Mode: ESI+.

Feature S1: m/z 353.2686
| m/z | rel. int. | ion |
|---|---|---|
| 261.2209 | 100 | C18H29O+ loss of C3H8O3 |
| 81.0700 | 79 | C6H9+ |
| 95.0855 | 71 | C7H11+ |
| 93.0698 | 45 | C7H9+ |
| 109.1012 | 39 | C8H13+ |
| 121.1011 | 36 |  |
| 107.0855 | 34 | C8H11+ |
| 135.1168 | 32 | C10H15+ |
| 243.2106 | 29 | C18H27+ |
| 79.0544 | 28 | C6H7+ |
| 123.1167 | 23 | C9H15+ |
| 149.1326 | 23 | C11H17+ |
| 353.2690 | 22 | precursor |
| 131.0856 | 20 | C10H11+ |
| 173.1325 | 20 | C13H17+ |
| 145.1011 | 17 | C11H13+ |
| 159.1168 | 17 | C12H15+ |
| 119.0856 | 17 | C9H11+ |
| 133.1011 | 15 | C10H13+ |
| 91.0542 | 15 | C7H7+ |
| 163.1481 | 15 | C12H19+ |
| 147.1167 | 14 | C11H15+ |
| 335.2576 | 14 | C21H35O3+ loss of H2O |
| 187.1481 | 14 | C14H19+ |
| 105.0698 | 13 | C8H9+ |
| 161.1324 | 13 | C12H17+ |
| 137.1325 | 9 | C10H17+ |
| 117.0697 | 8 | C9H9+ |
| 177.1638 | 6 | C13H21+ |
| 279.2313 | 6 | C18H31O2+ loss of C3H6O2 |
| 83.0855 | 5 | C6H11+ |
| 233.2264 | 5 | C17H29+ |
| 97.1013 | 4 |  |
| 99.0804 | 4 |  |
| 201.1636 | 4 |  |
| 175.1483 | 4 |  |
What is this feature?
Composition C21H37O4+; not identified further. Likely class: Fatty Acyls. Confidence 1.00. RT = 11.1 min

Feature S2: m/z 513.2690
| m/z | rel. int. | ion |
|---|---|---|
| 151.1118 | 100 | C10H15O+ |
| 275.2002 | 72 | C18H27O2+ |
| 293.2106 | 65 | C18H29O3+ |
| 177.1274 | 46 | C12H17O+ |
| 109.1012 | 45 | C8H13+ |
| 95.0856 | 30 | C7H11+ |
| 81.0700 | 22 | C6H9+ |
| 93.0698 | 21 | C7H9+ |
| 71.0858 | 20 | C5H11+ |
| 95.0492 | 19 | C6H7O+ |
| 99.0805 | 18 | C6H11O+ |
| 173.1173 | 18 | C9H17O3+ |
| 91.0542 | 17 | C7H7+ |
| 119.0855 | 16 | C9H11+ |
| 79.0544 | 13 | C6H7+ |
| 257.1898 | 13 | C18H25O+ |
| 107.0855 | 13 | C8H11+ |
| 358.1652 | 13 |  |
| 439.2316 | 12 | C23H35O8+ loss of C3H6O2 |
| 447.3469 | 12 |  |
| 121.1012 | 11 |  |
| 105.0699 | 11 | C8H9+ |
| 133.1013 | 10 | C10H13+ |
| 137.0959 | 10 | C9H13O+ |
| 155.1066 | 10 | C9H15O2+ |
| 159.1168 | 10 | C12H15+ |
| 247.2057 | 10 | C17H27O+ |
| 123.0806 | 9 | C8H11O+ |
| 131.0855 | 9 | C10H11+ |
| 81.0337 | 9 | C5H5O+ |
| 421.2211 | 8 | C23H33O7+ loss of C3H8O3 |
| 145.1015 | 8 | C11H13+ |
| 161.0962 | 8 | C11H13O+ |
| 191.1430 | 7 | C13H19O+ |
| 121.0649 | 7 | C8H9O+ |
| 135.1171 | 7 | C10H15+ |
What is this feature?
Composition C26H41O10+; not identified further. Likely class: Carboxylic acids and derivatives. Confidence 0.92. RT = 11.1 min

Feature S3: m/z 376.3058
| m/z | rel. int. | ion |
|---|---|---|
| 173.1173 | 100 | C9H17O3+ |
| 109.1012 | 84 | C8H13+ |
| 201.1484 | 66 | C11H21O3+ |
| 155.1066 | 32 | C9H15O2+ |
| 277.2157 | 32 | C18H29O2+ loss of C2H13NO3 |
| 81.0700 | 19 | C6H9+ |
| 125.0961 | 18 | C8H13O+ |
| 217.1437 | 17 | C11H21O4+ |
| 97.1012 | 16 | C7H13+ |
| 107.0855 | 14 | C8H11+ |
| 95.0855 | 13 | C7H11+ |
| 93.0699 | 12 | C7H9+ |
| 79.0544 | 10 | C6H7+ |
| 83.0856 | 10 | C6H11+ |
| 323.2580 | 9 | C20H35O3+ loss of 2 H2O + NH3 |
| 119.0855 | 9 | C9H11+ |
| 137.0961 | 9 | C9H13O+ |
| 259.2057 | 7 | C18H27O+ |
| 91.0543 | 6 | C7H7+ |
| 121.1012 | 6 |  |
| 135.1166 | 6 | C10H15+ |
| 135.0802 | 6 | C9H11O+ |
| 105.0698 | 6 | C8H9+ |
| 71.0858 | 6 | C5H11+ |
| 85.0649 | 5 | C5H9O+ |
| 111.0805 | 5 | C7H11O+ |
| 161.1328 | 5 | C12H17+ |
| 308.1597 | 4 |  |
| 295.2266 | 4 | C18H31O3+ loss of C2H11NO2 |
| 151.1116 | 4 | C10H15O+ |
| 305.2462 | 4 | C20H33O2+ loss of H9NO3 |
| 123.1169 | 4 |  |
| 169.1586 | 4 |  |
| 133.1012 | 4 |  |
| 123.0804 | 4 |  |
| 153.0909 | 4 |  |
Annotation?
C20H42NO5+; most likely C20H38O5 as [M+NH4]+. No structure assigned. Confidence 0.91. RT = 11.1 min

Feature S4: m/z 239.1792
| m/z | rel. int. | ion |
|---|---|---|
| 239.1794 | 100 | precursor |
| 183.1168 | 39 | C14H15+ loss of C4H8 |
| 197.1325 | 33 | C15H17+ loss of C3H6 |
| 169.1012 | 23 | C13H13+ loss of C5H10 |
| 171.1168 | 15 | C13H15+ loss of C5H8 |
| 157.1013 | 13 | C12H13+ loss of C6H10 |
| 119.0855 | 13 | C9H11+ |
| 81.0700 | 12 | C6H9+ |
| 155.0854 | 11 | C12H11+ loss of C6H12 |
| 159.1169 | 11 | C12H15+ loss of C6H8 |
| 129.0698 | 10 | C10H9+ |
| 133.1012 | 10 | C10H13+ |
| 95.0855 | 9 | C7H11+ |
| 211.1481 | 7 | C16H19+ loss of C2H4 |
| 105.0698 | 7 | C8H9+ |
| 141.0698 | 7 | C11H9+ loss of C7H14 |
| 143.0855 | 6 | C11H11+ loss of C7H12 |
| 145.1010 | 6 | C11H13+ loss of C7H10 |
| 224.1561 | 5 | C17H20+• |
| 175.1482 | 5 | C13H19+ loss of C5H4 |
| 131.0855 | 5 | C10H11+ |
| 83.0856 | 5 | C6H11+ |
| 81.0337 | 5 |  |
| 210.1403 | 5 | C16H18+• |
| 195.1168 | 4 | C15H15+ loss of C3H8 |
| 91.0542 | 4 | C7H7+ |
| 93.0699 | 4 | C7H9+ |
| 147.1170 | 4 | C11H15+ loss of C7H8 |
| 209.1325 | 4 | C16H17+ loss of C2H6 |
| 79.0543 | 4 | C6H7+ |
| 182.1088 | 4 |  |
| 107.0856 | 4 | C8H11+ |
| 109.1011 | 4 | C8H13+ |
| 168.0934 | 4 |  |
| 193.1215 | 4 |  |
| 196.1244 | 3 |  |
Identity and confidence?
Composition C18H23+; not identified further. Confidence 0.96. RT = 11.1 min

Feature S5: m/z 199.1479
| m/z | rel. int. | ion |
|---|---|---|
| 199.1481 | 100 | precursor |
| 157.1012 | 54 | C12H13+ loss of C3H6 |
| 143.0855 | 35 | C11H11+ loss of C4H8 |
| 119.0855 | 23 | C9H11+ loss of C6H8 |
| 97.1012 | 22 | C7H13+ |
| 171.1168 | 16 | C13H15+ loss of C2H4 |
| 93.0699 | 13 | C7H9+ |
| 107.0855 | 13 | C8H11+ loss of C7H8 |
| 105.0699 | 13 | C8H9+ loss of C7H10 |
| 184.1246 | 12 | C14H16+• |
| 125.0961 | 12 |  |
| 83.0856 | 11 | C6H11+ |
| 142.0777 | 10 | C11H10+• |
| 79.0544 | 10 | C6H7+ |
| 129.0698 | 7 | C10H9+ loss of C5H10 |
| 117.0699 | 7 | C9H9+ loss of C6H10 |
| 91.0542 | 7 | C7H7+ |
| 131.0856 | 6 | C10H11+ loss of C5H8 |
| 156.0935 | 6 | C12H12+• |
| 169.1011 | 6 | C13H13+ loss of C2H6 |
| 170.1090 | 5 | C13H14+• |
| 81.0699 | 5 | C6H9+ |
| 145.1011 | 4 | C11H13+ loss of C4H6 |
| 128.0621 | 4 |  |
| 74.0967 | 3 |  |
| 135.0805 | 3 |  |
| 155.0851 | 2 | C12H11+ loss of C3H8 |
| 148.9773 | 2 |  |
| 111.0804 | 2 |  |
| 133.1010 | 2 |  |
| 95.0492 | 2 |  |
| 95.0854 | 2 |  |
| 141.0699 | 1 |  |
| 83.0493 | 1 |  |
| 100.0756 | 1 |  |
| 109.1014 | 1 |  |
What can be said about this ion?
Composition C15H19+; not identified further. Confidence 1.00. RT = 11.1 min

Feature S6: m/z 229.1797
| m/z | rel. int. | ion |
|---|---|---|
| 109.1012 | 100 | C8H13+ |
| 173.1173 | 30 | C9H17O3+ loss of C4H8 |
| 137.0961 | 18 |  |
| 95.0856 | 17 | C7H11+ |
| 119.0856 | 16 | C9H11+ |
| 155.1067 | 12 | C9H15O2+ loss of C4H10O |
| 81.0700 | 9 | C6H9+ |
| 91.0542 | 9 | C7H7+ |
| 85.0649 | 9 | C5H9O+ |
| 93.0699 | 7 | C7H9+ |
| 131.0856 | 7 | C10H11+ loss of C3H14O3 |
| 83.0857 | 5 | C6H11+ |
| 117.0698 | 4 | C9H9+ |
| 111.0805 | 4 |  |
| 71.0495 | 3 |  |
| 145.1012 | 3 |  |
| 79.0544 | 2 |  |
| 183.1376 | 1 |  |
| 107.0856 | 1 |  |
| 229.1796 | 1 | precursor |
Which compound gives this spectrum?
C13H25O3+; most likely C13H24O3 as [M+H]+. No structure assigned. Likely class: Fatty Acyls. Confidence 0.93. RT = 11.2 min.
Chance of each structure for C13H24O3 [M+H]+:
butyl 9-oxononanoate, CCCCOC(=O)CCCCCCCC=O (0.15)
butyl 8-oxononanoate, CCCCOC(=O)CCCCCCC(C)=O (0.05)
none of these (0.80)

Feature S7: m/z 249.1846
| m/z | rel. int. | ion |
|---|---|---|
| 93.0699 | 100 | C7H9+ |
| 249.1848 | 81 | precursor |
| 79.0544 | 80 | C6H7+ |
| 121.1011 | 65 |  |
| 135.1167 | 58 | C10H15+ |
| 107.0855 | 56 | C8H11+ |
| 133.1011 | 36 | C10H13+ |
| 81.0700 | 35 | C6H9+ |
| 147.1168 | 33 | C11H15+ |
| 95.0855 | 30 | C7H11+ |
| 91.0542 | 28 | C7H7+ |
| 119.0855 | 25 | C9H11+ |
| 105.0699 | 25 | C8H9+ |
| 109.1012 | 17 | C8H13+ |
| 189.1638 | 14 | C14H21+ loss of C2H4O2 |
| 171.1167 | 12 | C13H15+ loss of C3H10O2 |
| 213.1638 | 12 | C16H21+ loss of 2 H2O |
| 149.1326 | 11 | C11H17+ |
| 83.0856 | 10 | C6H11+ |
| 231.1743 | 10 | C16H23O+ loss of H2O |
| 145.1012 | 8 | C11H13+ |
| 95.0492 | 8 | C6H7O+ |
| 131.0855 | 8 | C10H11+ |
| 203.1429 | 7 | C14H19O+ loss of C2H6O |
| 161.0962 | 7 | C11H13O+ loss of C5H12O |
| 123.0805 | 6 | C8H11O+ |
| 129.0698 | 6 | C10H9+ |
| 117.0698 | 6 | C9H9+ |
| 175.1118 | 6 | C12H15O+ loss of C4H10O |
| 189.1274 | 6 | C13H17O+ loss of C3H8O |
| 143.0854 | 6 |  |
| 157.1013 | 5 |  |
| 161.1327 | 5 | C12H17+ loss of C4H8O2 |
| 149.0962 | 5 | C10H13O+ |
| 207.1382 | 5 | C13H19O2+ loss of C3H6 |
| 159.1171 | 5 | C12H15+ loss of C4H10O2 |
What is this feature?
Composition C16H25O2+; not identified further. Confidence 1.00. RT = 11.2 min

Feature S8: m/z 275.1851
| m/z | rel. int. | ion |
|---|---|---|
| 105.0699 | 100 | C8H9+ |
| 133.1012 | 100 | C10H13+ |
| 119.0855 | 64 | C9H11+ |
| 173.1323 | 61 | C13H17+ |
| 91.0542 | 59 | C7H7+ |
| 147.1169 | 50 | C11H15+ |
| 145.1012 | 49 | C11H13+ |
| 159.1169 | 46 | C12H15+ |
| 131.0855 | 43 | C10H11+ |
| 93.0699 | 36 | C7H9+ |
| 107.0855 | 32 | C8H11+ |
| 257.1898 | 32 |  |
| 95.0855 | 31 | C7H11+ |
| 157.1013 | 31 | C12H13+ |
| 81.0700 | 29 | C6H9+ |
| 79.0544 | 27 | C6H7+ |
| 121.1012 | 26 |  |
| 109.1012 | 24 | C8H13+ |
| 135.0805 | 22 | C9H11O+ |
| 171.1169 | 19 | C13H15+ |
| 183.1166 | 19 |  |
| 239.1792 | 18 |  |
| 117.0697 | 17 | C9H9+ |
| 199.1480 | 16 |  |
| 143.0857 | 16 | C11H11+ |
| 109.0647 | 13 | C7H9O+ |
| 137.0959 | 13 |  |
| 201.1279 | 12 |  |
| 177.1273 | 12 |  |
| 161.1326 | 12 | C12H17+ |
| 197.1326 | 12 |  |
| 85.0649 | 11 | C5H9O+ |
| 111.0804 | 11 |  |
| 149.0961 | 11 | C10H13O+ |
| 135.1165 | 10 | C10H15+ |
| 71.0495 | 10 | C4H7O+ |
What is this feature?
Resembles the [M+H]+ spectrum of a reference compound (CC1C2=CC(=O)OC2(O)CC2C1C(O)CC1C(C)(CO)CCCC21C, m/z 351.2166); the precursor differs by -C6H4. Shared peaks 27, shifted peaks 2. So [M+H]+ of C14H26O5. The formula is firmer than the structure. RT = 11.2 min

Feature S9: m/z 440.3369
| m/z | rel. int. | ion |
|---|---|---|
| 440.3371 | 100 | precursor |
| 277.2158 | 80 | C18H29O2+ |
| 72.0811 | 63 | C4H10N+ |
| 422.3269 | 45 | C25H44NO4+ loss of H2O |
| 394.3317 | 40 | C24H44NO3+ loss of CH2O2 |
| 118.0862 | 32 | C5H12NO2+ |
| 93.0699 | 26 | C7H9+ |
| 81.0700 | 24 | C6H9+ |
| 165.1277 | 20 | C11H17O+ |
| 109.1011 | 20 | C8H13+ |
| 107.0855 | 20 | C8H11+ |
| 95.0855 | 18 | C7H11+ |
| 79.0544 | 17 | C6H7+ |
| 86.0965 | 16 | C5H12N+ |
| 323.2577 | 16 | C20H35O3+ |
| 151.1118 | 15 | C10H15O+ |
| 97.1013 | 15 | C7H13+ |
| 95.0491 | 13 | C6H7O+ |
| 376.3225 | 13 | C24H42NO2+ loss of CH2O2 + H2O |
| 105.0700 | 13 | C8H9+ |
| 125.0964 | 13 | C8H13O+ |
| 83.0856 | 13 | C6H11+ |
| 355.1859 | 12 |  |
| 119.0856 | 11 | C9H11+ |
| 133.1010 | 9 | C10H13+ |
| 147.1167 | 8 | C11H15+ |
| 81.0335 | 8 | C5H5O+ |
| 91.0541 | 8 | C7H7+ |
| 121.1011 | 8 |  |
| 135.1171 | 7 | C10H15+ |
| 83.0494 | 7 | C5H7O+ |
| 149.1328 | 7 | C11H17+ |
| 85.1014 | 7 | C6H13+ |
| 132.1020 | 6 | C6H14NO2+ |
| 161.1329 | 6 | C12H17+ |
| 348.2908 | 6 | C22H38NO2+ loss of C3H8O3 |
Identity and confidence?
C25H46NO5+; most likely C25H45NO5 as [M+H]+. No structure assigned. Confidence 0.83. RT = 11.2 min

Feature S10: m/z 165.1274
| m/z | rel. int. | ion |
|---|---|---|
| 165.1274 | 100 | precursor |
| 147.1168 | 52 | C11H15+ loss of H2O |
| 81.0700 | 50 | C6H9+ loss of C5H8O |
| 105.0699 | 37 | C8H9+ loss of C3H8O |
| 119.0856 | 33 | C9H11+ loss of C2H6O |
| 95.0491 | 32 | C6H7O+ loss of C5H10 |
| 121.1012 | 25 |  |
| 95.0855 | 23 | C7H11+ loss of C4H6O |
| 91.0542 | 21 | C7H7+ loss of C4H10O |
| 93.0699 | 19 | C7H9+ loss of C4H8O |
| 107.0855 | 18 | C8H11+ loss of C3H6O |
| 109.0648 | 18 | C7H9O+ loss of C4H8 |
| 79.0544 | 18 | C6H7+ loss of C5H10O |
| 123.0805 | 11 | C8H11O+ loss of C3H6 |
| 123.1166 | 10 | C9H15+ loss of C2H2O |
| 83.0493 | 10 | C5H7O+ loss of C6H10 |
| 109.1012 | 8 | C8H13+ loss of C3H4O |
| 97.0649 | 6 | C6H9O+ loss of C5H8 |
| 137.1325 | 6 | C10H17+ loss of CO |
| 137.0962 | 5 | C9H13O+ loss of C2H4 |
| 85.0284 | 4 |  |
| 81.0335 | 3 | C5H5O+ loss of C6H12 |
| 115.9640 | 3 |  |
| 147.0805 | 3 |  |
| 111.0441 | 3 |  |
| 71.0495 | 3 | C4H7O+ loss of C7H10 |
| 147.0439 | 3 |  |
| 83.0856 | 2 |  |
| 85.0648 | 2 |  |
| 116.9720 | 2 |  |
| 129.0543 | 2 |  |
| 117.0700 | 1 |  |
| 123.0442 | 1 |  |
| 148.0860 | 1 |  |
| 121.0283 | 1 |  |
| 119.0490 | 1 |  |
Annotation?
Composition C11H17O+; not identified further. Likely class: Organooxygen compounds. Confidence 1.00. Possibly an in-source product of S9. RT = 11.2 min

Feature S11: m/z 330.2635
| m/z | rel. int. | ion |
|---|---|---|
| 81.0700 | 100 | C6H9+ |
| 109.1012 | 80 | C8H13+ |
| 95.0855 | 61 | C7H11+ |
| 173.1173 | 61 | C9H17O3+ |
| 277.2155 | 48 | C18H29O2+ loss of 2 H2O + NH3 |
| 93.0699 | 47 | C7H9+ |
| 155.1067 | 42 | C9H15O2+ |
| 107.0854 | 34 | C8H11+ |
| 79.0545 | 33 | C6H7+ |
| 91.0543 | 33 | C7H7+ |
| 83.0856 | 31 | C6H11+ |
| 119.0855 | 30 | C9H11+ |
| 295.2261 | 29 | C18H31O3+ loss of H2O + NH3 |
| 97.1012 | 27 | C7H13+ |
| 105.0699 | 23 | C8H9+ |
| 121.1012 | 23 |  |
| 125.0963 | 22 | C8H13O+ |
| 123.1166 | 19 | C9H15+ |
| 95.0490 | 17 | C6H7O+ |
| 137.0961 | 16 | C9H13O+ |
| 133.1013 | 15 | C10H13+ |
| 135.1166 | 15 | C10H15+ |
| 161.1328 | 13 | C12H17+ |
| 83.0492 | 13 | C5H7O+ |
| 111.0799 | 13 | C7H11O+ |
| 139.1118 | 13 | C9H15O+ |
| 97.0649 | 12 | C6H9O+ |
| 131.0857 | 11 | C10H11+ |
| 147.1168 | 11 | C11H15+ |
| 81.0337 | 11 | C5H5O+ |
| 193.1225 | 10 |  |
| 172.1327 | 10 | C9H18NO2+ |
| 154.1226 | 10 | C9H16NO+ |
| 153.0910 | 9 | C9H13O2+ |
| 149.1327 | 9 | C11H17+ |
| 189.1122 | 9 | C9H17O4+ |
What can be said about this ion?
Composition C18H36NO4+; not identified further. Confidence 1.00. RT = 11.3 min

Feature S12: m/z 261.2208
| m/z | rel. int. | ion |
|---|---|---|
| 261.2209 | 100 | precursor |
| 243.2106 | 47 | C18H27+ loss of H2O |
| 93.0699 | 36 | C7H9+ |
| 121.1011 | 36 |  |
| 163.1481 | 31 | C12H19+ loss of C6H10O |
| 81.0700 | 30 | C6H9+ |
| 107.0855 | 29 | C8H11+ |
| 135.1168 | 29 | C10H15+ |
| 149.1325 | 29 | C11H17+ |
| 95.0855 | 26 | C7H11+ |
| 79.0544 | 20 | C6H7+ |
| 99.0804 | 16 | C6H11O+ |
| 145.1012 | 15 | C11H13+ |
| 173.1324 | 14 | C13H17+ loss of C5H12O |
| 147.1169 | 14 | C11H15+ |
| 91.0542 | 14 | C7H7+ |
| 105.0698 | 14 | C8H9+ |
| 133.1011 | 13 | C10H13+ |
| 109.1011 | 13 | C8H13+ |
| 161.1326 | 13 | C12H17+ |
| 131.0855 | 12 | C10H11+ |
| 119.0854 | 12 | C9H11+ |
| 159.1168 | 11 | C12H15+ |
| 187.1482 | 10 | C14H19+ loss of C4H10O |
| 177.1639 | 9 | C13H21+ loss of C5H8O |
| 71.0858 | 7 | C5H11+ |
| 83.0856 | 5 | C6H11+ |
| 117.0699 | 5 | C9H9+ |
| 175.1486 | 5 | C13H19+ loss of C5H10O |
| 201.1636 | 4 | C15H21+ loss of C3H8O |
| 123.1169 | 4 | C9H15+ |
| 85.0649 | 4 | C5H9O+ |
| 97.0646 | 4 | C6H9O+ |
| 215.1787 | 4 | C16H23+ loss of C2H6O |
| 111.0804 | 3 | C7H11O+ |
| 97.1011 | 3 | C7H13+ |
Identity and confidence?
Composition C18H29O+; not identified further. Likely class: Fatty Acyls. Confidence 1.00. RT = 11.3 min

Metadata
Organism or sample type: Solanum lycopersicum
Mass spectrometer: Q Exactive
Method: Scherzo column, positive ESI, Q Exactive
Time: 48h
Extract: methanol-water (1:1)
Material: Seedling
Project: Tomato Endophyte Positive Mode
Tags: Tomato, Endophyte
